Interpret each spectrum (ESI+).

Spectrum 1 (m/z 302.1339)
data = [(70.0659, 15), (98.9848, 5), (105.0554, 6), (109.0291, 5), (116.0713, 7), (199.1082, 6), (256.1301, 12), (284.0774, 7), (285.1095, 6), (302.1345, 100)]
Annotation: Tentative composition C12H20N3O6+. Retention time: 1.5 min.
Peaks: 70.0659 C4H8N+; 105.0554 C4H9O3+; 109.0291 C6H5O2+; 116.0713 C5H10NO2+; 199.1082 C9H15N2O3+; 256.1301 C11H18N3O4+ (loss of CH2O2); 285.1095 C12H17N2O6+ (loss of NH3); 302.1345 precursor

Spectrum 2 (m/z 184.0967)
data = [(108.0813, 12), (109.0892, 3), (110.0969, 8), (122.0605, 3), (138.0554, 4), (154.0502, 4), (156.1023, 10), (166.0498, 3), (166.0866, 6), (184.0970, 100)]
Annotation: Ion formula C9H14NO3+; adduct and structure open. Retention time: 1.7 min.
Peaks: 108.0813 C7H10N+ (loss of C2H4O3); 110.0969 C7H12N+ (loss of C2H2O3); 122.0605 C7H8NO+ (loss of C2H6O2); 138.0554 C7H8NO2+ (loss of C2H6O); 154.0502 C7H8NO3+ (loss of C2H6); 156.1023 C8H14NO2+ (loss of CO); 166.0866 C9H12NO2+ (loss of H2O); 184.0970 precursor

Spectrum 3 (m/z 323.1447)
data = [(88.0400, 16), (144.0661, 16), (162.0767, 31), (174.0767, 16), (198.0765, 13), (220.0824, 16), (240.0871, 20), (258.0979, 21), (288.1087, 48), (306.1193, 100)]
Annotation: Ion formula C12H23N2O8+; adduct and structure open. Retention time: 1.5 min.
Peaks: 88.0400 C3H6NO2+; 144.0661 C6H10NO3+; 162.0767 C6H12NO4+; 174.0767 C7H12NO4+; 198.0765 C9H12NO4+; 220.0824 C8H14NO6+; 240.0871 C11H14NO5+ (loss of CH9NO3); 258.0979 C11H16NO6+ (loss of CH7NO2); 288.1087 C12H18NO7+ (loss of H2O + NH3); 306.1193 C12H20NO8+ (loss of NH3)

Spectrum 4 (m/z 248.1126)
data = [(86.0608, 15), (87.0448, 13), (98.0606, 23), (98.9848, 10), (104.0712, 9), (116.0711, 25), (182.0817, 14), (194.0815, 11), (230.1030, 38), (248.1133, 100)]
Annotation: Ion formula C10H18NO6+; adduct and structure open. Retention time: 1.5 min.
Peaks: 86.0608 C4H8NO+; 87.0448 C4H7O2+; 98.0606 C5H8NO+; 104.0712 C4H10NO2+; 116.0711 C5H10NO2+; 182.0817 C9H12NO3+ (loss of CH6O3); 194.0815 C10H12NO3+ (loss of 3 H2O); 230.1030 C10H16NO5+ (loss of H2O); 248.1133 precursor

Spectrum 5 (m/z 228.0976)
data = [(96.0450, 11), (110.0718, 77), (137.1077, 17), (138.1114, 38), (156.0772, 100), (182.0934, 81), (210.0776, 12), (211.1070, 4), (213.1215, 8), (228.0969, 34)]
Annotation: Ion formula C9H14N3O4+; adduct and structure open. Retention time: 1.7 min.
Peaks: 96.0450 C5H6NO+; 110.0718 C5H8N3+; 137.1077 C8H13N2+ (loss of CHNO4); 156.0772 C6H10N3O2+ (loss of C3H4O2); 182.0934 C8H12N3O2+ (loss of CH2O2); 228.0969 precursor

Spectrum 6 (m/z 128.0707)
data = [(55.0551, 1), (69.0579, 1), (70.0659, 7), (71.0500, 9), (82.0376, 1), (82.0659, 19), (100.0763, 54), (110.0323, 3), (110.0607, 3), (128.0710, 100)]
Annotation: Ion formula C6H10NO2+; adduct and structure open. Retention time: 1.6 min.
Peaks: 70.0659 C4H8N+ (loss of C2H2O2); 71.0500 C4H7O+ (loss of C2H3NO); 82.0659 C5H8N+ (loss of CH2O2); 100.0763 C5H10NO+ (loss of CO); 110.0607 C6H8NO+ (loss of H2O); 128.0710 precursor

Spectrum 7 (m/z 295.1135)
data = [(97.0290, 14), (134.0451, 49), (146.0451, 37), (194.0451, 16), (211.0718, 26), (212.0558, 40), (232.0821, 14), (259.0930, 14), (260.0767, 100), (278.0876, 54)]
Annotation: Ion C10H19N2O8+, likely [M+H]+ of C10H18N2O8; structure open. Retention time: 1.5 min.
Possible structures for C10H18N2O8 [M+H]+ (probability): Fructose-asparagine, NC(=O)CC(NCC(=O)C(O)C(O)C(O)CO)C(=O)O: 11%; other: 89%
Peaks: 97.0290 C5H5O2+; 134.0451 C4H8NO4+; 146.0451 C5H8NO4+; 194.0451 C9H8NO4+; 211.0718 C9H11N2O4+ (loss of CH8O4); 212.0558 C9H10NO5+ (loss of CH9NO3); 232.0821 C9H14NO6+ (loss of CH5NO2); 259.0930 C10H15N2O6+ (loss of 2 H2O); 260.0767 C10H14NO7+ (loss of H2O + NH3); 278.0876 C10H16NO8+ (loss of NH3)

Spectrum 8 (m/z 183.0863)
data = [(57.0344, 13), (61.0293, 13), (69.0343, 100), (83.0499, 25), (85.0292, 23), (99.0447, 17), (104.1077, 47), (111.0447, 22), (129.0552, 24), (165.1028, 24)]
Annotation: Formula C6H14O6, ion [M+H]+. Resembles Mannitol (OCC(O)C(O)C(O)C(O)CO) but not peak for peak; possibly an isomer. Retention time: 1.5 min.
Peaks: 57.0344 C3H5O+; 61.0293 C2H5O2+; 69.0343 C4H5O+; 83.0499 C5H7O+; 85.0292 C4H5O2+ (loss of C2H10O4); 99.0447 C5H7O2+ (loss of CH8O4); 111.0447 C6H7O2+ (loss of H8O4); 129.0552 C6H9O3+ (loss of 3 H2O)

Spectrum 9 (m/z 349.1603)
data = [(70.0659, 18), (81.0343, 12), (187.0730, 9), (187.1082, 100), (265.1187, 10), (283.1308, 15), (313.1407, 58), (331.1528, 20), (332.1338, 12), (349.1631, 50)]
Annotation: Ion C14H25N2O8+, likely [M+H]+ of C14H24N2O8; structure open. Retention time: 1.7 min.
Peaks: 70.0659 C4H8N+; 81.0343 C5H5O+; 187.0730 C7H11N2O4+; 187.1082 C8H15N2O3+; 265.1187 C13H17N2O4+ (loss of CH8O4); 283.1308 C13H19N2O5+ (loss of CH6O3); 313.1407 C14H21N2O6+ (loss of 2 H2O); 349.1631 precursor

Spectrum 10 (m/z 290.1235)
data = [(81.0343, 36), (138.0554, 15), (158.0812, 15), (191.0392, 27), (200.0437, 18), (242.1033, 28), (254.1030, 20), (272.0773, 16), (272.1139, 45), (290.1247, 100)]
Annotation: Level 4: C12H20NO7+. Retention time: 1.5 min.
Peaks: 81.0343 C5H5O+; 138.0554 C7H8NO2+; 158.0812 C7H12NO3+; 242.1033 C11H16NO5+ (loss of CH4O2); 254.1030 C12H16NO5+ (loss of 2 H2O); 272.1139 C12H18NO6+ (loss of H2O); 290.1247 precursor

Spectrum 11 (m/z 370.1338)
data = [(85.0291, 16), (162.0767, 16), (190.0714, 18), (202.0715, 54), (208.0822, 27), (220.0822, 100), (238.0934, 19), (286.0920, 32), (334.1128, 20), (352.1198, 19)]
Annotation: Ion C13H24NO11+, likely [M+H]+ of C13H23NO11; structure open. Retention time: 1.5 min.
Peaks: 85.0291 C4H5O2+; 162.0767 C6H12NO4+; 190.0714 C7H12NO5+; 202.0715 C8H12NO5+; 208.0822 C7H14NO6+; 220.0822 C8H14NO6+; 238.0934 C8H16NO7+

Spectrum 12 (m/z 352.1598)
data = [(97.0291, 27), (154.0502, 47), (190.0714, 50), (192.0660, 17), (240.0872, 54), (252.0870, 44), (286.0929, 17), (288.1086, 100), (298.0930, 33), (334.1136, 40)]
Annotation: Ion formula C14H26NO9+; adduct and structure open. This ion alone may not settle the call. Retention time: 1.6 min.
Peaks: 97.0291 C5H5O2+; 154.0502 C7H8NO3+; 190.0714 C7H12NO5+; 192.0660 C10H10NO3+; 240.0872 C11H14NO5+; 252.0870 C12H14NO5+; 286.0929 C12H16NO7+ (loss of C2H10O2); 288.1086 C12H18NO7+ (loss of C2H8O2)

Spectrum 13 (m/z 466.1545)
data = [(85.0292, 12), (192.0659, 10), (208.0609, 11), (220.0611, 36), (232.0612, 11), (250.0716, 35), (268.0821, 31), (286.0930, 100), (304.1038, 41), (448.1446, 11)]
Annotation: Ion C18H28NO13+, likely [M+H]+ of C18H27NO13; structure open. Class: Organooxygen compounds. Retention time: 1.6 min.
Peaks: 85.0292 C4H5O2+; 192.0659 C10H10NO3+; 208.0609 C10H10NO4+; 220.0611 C11H10NO4+; 232.0612 C12H10NO4+; 250.0716 C12H12NO5+; 268.0821 C12H14NO6+; 286.0930 C12H16NO7+; 304.1038 C12H18NO8+

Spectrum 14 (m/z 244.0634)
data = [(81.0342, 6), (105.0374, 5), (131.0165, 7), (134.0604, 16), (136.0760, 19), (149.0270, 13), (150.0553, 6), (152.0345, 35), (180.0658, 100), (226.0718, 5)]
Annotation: Ion formula C10H14NO4S+; adduct and structure open. Retention time: 1.5 min.
Peaks: 81.0342 C5H5O+; 105.0374 C4H9OS+; 131.0165 C5H7O2S+; 134.0604 C8H8NO+; 136.0760 C8H10NO+; 149.0270 C5H9O3S+ (loss of C5H5NO); 150.0553 C8H8NO2+ (loss of C2H6O2S); 152.0345 C7H6NO3+ (loss of C3H8OS); 180.0658 C9H10NO3+ (loss of CH4OS)

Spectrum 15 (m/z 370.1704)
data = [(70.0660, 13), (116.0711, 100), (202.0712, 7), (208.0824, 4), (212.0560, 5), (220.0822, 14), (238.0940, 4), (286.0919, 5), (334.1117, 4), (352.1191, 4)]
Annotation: Ion formula C14H28NO10+; adduct and structure open. Retention time: 1.6 min.
Peaks: 70.0660 C4H8N+; 116.0711 C5H10NO2+; 202.0712 C8H12NO5+; 208.0824 C7H14NO6+; 220.0822 C8H14NO6+

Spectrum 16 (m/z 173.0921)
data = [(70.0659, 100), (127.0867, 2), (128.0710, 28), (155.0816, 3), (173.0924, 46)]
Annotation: Ion formula C7H13N2O3+; adduct and structure open. Retention time: 1.7 min.
Peaks: 70.0659 C4H8N+; 128.0710 C6H10NO2+ (loss of CH3NO); 173.0924 precursor

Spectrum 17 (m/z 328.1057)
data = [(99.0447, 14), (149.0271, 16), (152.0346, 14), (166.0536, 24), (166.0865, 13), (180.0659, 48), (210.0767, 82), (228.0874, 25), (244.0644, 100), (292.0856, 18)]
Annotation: Ion C11H22NO8S+, likely [M+H]+ of C11H21NO8S; structure open. Retention time: 1.5 min.
Possible structures for C11H21NO8S [M+H]+ (probability): CS(=O)CCC(NCC(=O)C(O)C(O)C(O)CO)C(=O)O (in silico): 13%; other: 87%
Peaks: 99.0447 C5H7O2+; 149.0271 C5H9O3S+; 152.0346 C7H6NO3+; 166.0536 C5H12NO3S+; 166.0865 C9H12NO2+; 180.0659 C9H10NO3+; 210.0767 C10H12NO4+; 228.0874 C10H14NO5+; 244.0644 C10H14NO4S+ (loss of CH8O4); 292.0856 C11H18NO6S+ (loss of 2 H2O)

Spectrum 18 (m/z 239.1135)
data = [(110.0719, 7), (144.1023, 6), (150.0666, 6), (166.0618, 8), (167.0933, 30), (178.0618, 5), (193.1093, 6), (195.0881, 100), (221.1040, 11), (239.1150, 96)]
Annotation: Ion C10H15N4O3+, likely [M+H]+ of C10H14N4O3; structure open. Retention time: 1.6 min.
Possible structures for C10H14N4O3 [M+H]+ (probability): CC(O)C1NC(=O)C(Cc2cnc[nH]2)NC1=O (in silico): 16%; other: 84%
Peaks: 110.0719 C5H8N3+; 144.1023 C7H14NO2+ (loss of C3HN3O); 150.0666 C7H8N3O+ (loss of C3H7NO2); 166.0618 C7H8N3O2+ (loss of C3H7NO); 167.0933 C7H11N4O+ (loss of C3H4O2); 178.0618 C8H8N3O2+ (loss of C2H7NO); 193.1093 C9H13N4O+ (loss of CH2O2); 195.0881 C8H11N4O2+ (loss of C2H4O); 221.1040 C10H13N4O2+ (loss of H2O); 239.1150 precursor

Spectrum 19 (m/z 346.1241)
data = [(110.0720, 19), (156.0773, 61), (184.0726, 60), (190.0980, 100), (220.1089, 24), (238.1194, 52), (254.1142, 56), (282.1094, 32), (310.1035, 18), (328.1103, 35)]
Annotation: Best formula C13H19N3O8 as [M+H]+; not identified further. Retention time: 1.5 min.
Peaks: 110.0720 C5H8N3+; 156.0773 C6H10N3O2+; 184.0726 C7H10N3O3+; 190.0980 C10H12N3O+; 220.1089 C11H14N3O2+; 238.1194 C11H16N3O3+; 254.1142 C11H16N3O4+ (loss of C2H4O4); 282.1094 C12H16N3O5+ (loss of CH2O2 + H2O); 310.1035 C13H16N3O6+ (loss of 2 H2O)

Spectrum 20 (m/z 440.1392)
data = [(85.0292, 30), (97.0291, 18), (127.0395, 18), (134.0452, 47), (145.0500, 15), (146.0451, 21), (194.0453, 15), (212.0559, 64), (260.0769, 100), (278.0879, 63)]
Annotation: Ion formula C16H26NO13+; adduct and structure open. This ion alone may not settle the call. Retention time: 1.5 min.
Peaks: 85.0292 C4H5O2+; 97.0291 C5H5O2+; 127.0395 C6H7O3+; 134.0452 C4H8NO4+; 145.0500 C6H9O4+; 146.0451 C5H8NO4+; 194.0453 C9H8NO4+; 212.0559 C9H10NO5+; 260.0769 C10H14NO7+; 278.0879 C10H16NO8+

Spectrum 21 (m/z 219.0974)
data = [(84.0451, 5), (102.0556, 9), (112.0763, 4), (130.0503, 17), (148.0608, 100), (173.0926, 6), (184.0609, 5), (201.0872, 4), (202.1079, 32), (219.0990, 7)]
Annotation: Ion C8H15N2O5+, likely [M+H]+ of C8H14N2O5; structure open. Retention time: 1.6 min.
Possible structures for C8H14N2O5 [M+H]+ (probability): Alanine glutamate, CC(N)C(=O)NC(CCC(=O)O)C(=O)O: 11%; other: 89%
Peaks: 84.0451 C4H6NO+; 102.0556 C4H8NO2+; 112.0763 C6H10NO+; 130.0503 C5H8NO3+ (loss of C3H7NO2); 148.0608 C5H10NO4+ (loss of C3H5NO); 173.0926 C7H13N2O3+ (loss of CH2O2); 184.0609 C8H10NO4+ (loss of H2O + NH3); 201.0872 C8H13N2O4+ (loss of H2O); 219.0990 precursor

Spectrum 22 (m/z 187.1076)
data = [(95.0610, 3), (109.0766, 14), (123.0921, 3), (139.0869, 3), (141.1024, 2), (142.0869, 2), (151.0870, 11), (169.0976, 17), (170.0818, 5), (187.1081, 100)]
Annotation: Ion C8H15N2O3+, likely [M+H]+ of C8H14N2O3; structure open. Class: Azoles. Retention time: 1.6 min.
Peaks: 95.0610 C5H7N2+ (loss of C3H8O3); 109.0766 C6H9N2+ (loss of C2H6O3); 123.0921 C7H11N2+ (loss of CH2O2 + H2O); 139.0869 C7H11N2O+ (loss of CH4O2); 141.1024 C7H13N2O+ (loss of CH2O2); 142.0869 C7H12NO2+ (loss of CH3NO); 151.0870 C8H11N2O+ (loss of 2 H2O); 169.0976 C8H13N2O2+ (loss of H2O); 170.0818 C8H12NO3+ (loss of NH3); 187.1081 precursor

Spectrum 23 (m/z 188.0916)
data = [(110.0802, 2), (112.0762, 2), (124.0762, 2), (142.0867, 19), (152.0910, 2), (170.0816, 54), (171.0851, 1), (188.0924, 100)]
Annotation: Ion formula C8H14NO4+; adduct and structure open. Retention time: 1.6 min.
Peaks: 112.0762 C6H10NO+ (loss of C2H4O3); 142.0867 C7H12NO2+ (loss of CH2O2); 170.0816 C8H12NO3+ (loss of H2O); 188.0924 precursor

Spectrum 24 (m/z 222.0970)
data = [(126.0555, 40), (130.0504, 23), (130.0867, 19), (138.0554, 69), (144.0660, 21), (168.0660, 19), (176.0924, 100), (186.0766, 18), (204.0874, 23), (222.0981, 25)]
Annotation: Ion C8H16NO6+, likely [M+H]+ of C8H15NO6; structure open. Retention time: 1.6 min.
Peaks: 126.0555 C6H8NO2+ (loss of C2H8O4); 130.0504 C5H8NO3+ (loss of C3H8O3); 130.0867 C6H12NO2+ (loss of C2H4O4); 138.0554 C7H8NO2+ (loss of CH8O4); 144.0660 C6H10NO3+ (loss of C2H6O3); 168.0660 C8H10NO3+ (loss of 3 H2O); 176.0924 C7H14NO4+ (loss of CH2O2); 186.0766 C8H12NO4+ (loss of 2 H2O); 204.0874 C8H14NO5+ (loss of H2O); 222.0981 precursor

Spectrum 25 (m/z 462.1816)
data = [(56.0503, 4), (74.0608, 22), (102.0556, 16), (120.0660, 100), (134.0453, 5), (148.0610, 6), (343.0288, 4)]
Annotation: Ion formula C16H32NO14+; adduct and structure open. This ion alone may not settle the call. Retention time: 1.5 min.
Peaks: 74.0608 C3H8NO+; 102.0556 C4H8NO2+; 120.0660 C4H10NO3+; 134.0453 C4H8NO4+; 148.0610 C5H10NO4+

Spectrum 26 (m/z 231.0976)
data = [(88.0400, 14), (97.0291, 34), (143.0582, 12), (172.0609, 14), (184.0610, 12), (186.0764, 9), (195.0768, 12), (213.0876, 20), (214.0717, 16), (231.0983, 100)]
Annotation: Ion formula C9H15N2O5+; adduct and structure open. Retention time: 1.5 min.
Peaks: 88.0400 C3H6NO2+; 97.0291 C5H5O2+; 172.0609 C7H10NO4+ (loss of C2H5NO); 184.0610 C8H10NO4+ (loss of CH5NO); 186.0764 C8H12NO4+ (loss of CH3NO); 195.0768 C9H11N2O3+ (loss of 2 H2O); 213.0876 C9H13N2O4+ (loss of H2O); 214.0717 C9H12NO5+ (loss of NH3); 231.0983 precursor

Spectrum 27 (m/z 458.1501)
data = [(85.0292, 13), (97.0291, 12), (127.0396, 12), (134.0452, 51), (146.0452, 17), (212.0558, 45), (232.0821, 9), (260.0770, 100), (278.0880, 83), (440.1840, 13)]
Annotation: Ion C16H28NO14+, likely [M+H]+ of C16H27NO14; structure open. Retention time: 1.5 min.
Peaks: 85.0292 C4H5O2+; 97.0291 C5H5O2+; 127.0396 C6H7O3+; 134.0452 C4H8NO4+; 146.0452 C5H8NO4+; 212.0558 C9H10NO5+; 232.0821 C9H14NO6+; 260.0770 C10H14NO7+; 278.0880 C10H16NO8+

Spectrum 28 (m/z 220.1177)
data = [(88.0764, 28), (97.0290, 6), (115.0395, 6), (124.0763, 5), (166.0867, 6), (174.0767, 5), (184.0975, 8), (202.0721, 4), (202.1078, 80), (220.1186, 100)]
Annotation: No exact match. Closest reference: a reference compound, CCNC(C=O)C(O)C(O)C(O)CO ([M+H]+ 208.1179), shifted by +12.0000 (+C). So [M+H]+ of C9H17NO5. The scaffold is a hypothesis. Retention time: 1.6 min.
Peaks: 88.0764 C4H10NO+; 97.0290 C5H5O2+; 124.0763 C7H10NO+ (loss of C2H8O4); 166.0867 C9H12NO2+ (loss of 3 H2O); 184.0975 C9H14NO3+ (loss of 2 H2O); 202.1078 C9H16NO4+ (loss of H2O); 220.1186 precursor

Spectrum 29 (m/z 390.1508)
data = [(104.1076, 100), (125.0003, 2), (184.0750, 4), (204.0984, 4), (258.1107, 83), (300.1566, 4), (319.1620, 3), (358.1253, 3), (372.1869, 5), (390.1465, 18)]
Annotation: Formula C15H23N3O9 ([M+H]+), rings plus double bonds: 6. No structure assigned. Retention time: 1.5 min.
Peaks: 104.1076 C5H14NO+; 258.1107 C12H18O6+•

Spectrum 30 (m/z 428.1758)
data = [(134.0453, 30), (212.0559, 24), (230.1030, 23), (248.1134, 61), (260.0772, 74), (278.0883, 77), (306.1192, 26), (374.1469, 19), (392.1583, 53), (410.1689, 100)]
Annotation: Ion C16H30NO12+, likely [M+H]+ of C16H29NO12; structure open. Retention time: 1.5 min.
Peaks: 134.0453 C4H8NO4+; 212.0559 C9H10NO5+; 230.1030 C10H16NO5+; 248.1134 C10H18NO6+; 278.0883 C10H16NO8+; 306.1192 C12H20NO8+; 374.1469 C16H24NO9+ (loss of 3 H2O); 392.1583 C16H26NO10+ (loss of 2 H2O); 410.1689 C16H28NO11+ (loss of H2O)

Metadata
Source given for the study: cereal vinegar sediment (food)
MS platform: Q Exactive HF-X
Extract: 80% methanol
Method: positive mode, HSS T3, Q Exactive HF-X
Material: cereal vinegar sediment
Dataset: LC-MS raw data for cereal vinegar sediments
